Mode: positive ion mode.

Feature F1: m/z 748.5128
563.5012  100 = C36H67O4+; 184.0725  32; 576.5040  5; 607.4846  3; 732.5436  2; 496.3428  2; 339.2925  2.
Assignment: Fragments are those of a phosphatidylserine. Mass fits PS 33:1, C39H74NO10P, as [M+H]+. Retention time: 5.6 min.

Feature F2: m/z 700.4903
559.4672  100; 700.4962  66 = C38H71NO8P+ (precursor); 682.5463  20; 520.4954  9; 184.0734  4; 262.2522  4 = C18H32N+; 263.2522  4; 280.2650  2; 537.5209  2; 518.4894  2.
Assignment: phosphatidylethanolamine; PE 33:3; C38H70NO8P; [M+H]+. Retention time: 5.6 min.

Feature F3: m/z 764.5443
575.5056  100 = C37H67O4+; 747.5220  11; 184.0729  7; 706.5303  5; 705.4474  3.
Assignment: Fragments are those of a phosphatidylglycerol (or its isomer BMP). Mass fits PG 34:2, C40H75O10P, as [M+NH4]+. Retention time: 5.5 min.

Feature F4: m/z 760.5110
575.5048  100 = C37H67O4+; 760.5164  92 = C40H75NO10P+ (precursor); 619.4702  16 = C34H68O7P+; 619.5307  6 = C39H71O5+; 339.2893  3.
Assignment: Level 3: PS 34:2 | C40H74NO10P | [M+H]+. Sum composition; the individual chains are not resolved. Retention time: 5.5 min.

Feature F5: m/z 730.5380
730.5383  100 = C40H77NO8P+ (precursor); 184.0730  31 = C5H15NO4P+; 728.2100  5; 125.0001  3 = C2H6O4P+; 494.3237  2 = C24H49NO7P+; 184.9615  2; 476.3145  2 = C24H47NO6P+; 86.0974  1 = C5H12N+; 185.1672  1; 184.8561  1; 547.4736  1; 166.0628  1.
Assignment: Lipid: PC 32:2 (C40H76NO8P, [M+H]+). Sum composition; the individual chains are not resolved. Retention time: 5.5 min.

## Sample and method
Species: Homo sapiens
Study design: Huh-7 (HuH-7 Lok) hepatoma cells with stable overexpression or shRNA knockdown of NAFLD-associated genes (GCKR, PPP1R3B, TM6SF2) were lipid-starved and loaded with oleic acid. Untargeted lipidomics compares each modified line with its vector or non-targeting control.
Sample metadata: time: 24 h; medium: delipidated serum DMEM; treatment: oleic acid 200 uM; strain: HuH-7 Lok; method: positive mode QTOF lipidomics; genotype: empty vector control; material: cultured hepatoma cells
Study: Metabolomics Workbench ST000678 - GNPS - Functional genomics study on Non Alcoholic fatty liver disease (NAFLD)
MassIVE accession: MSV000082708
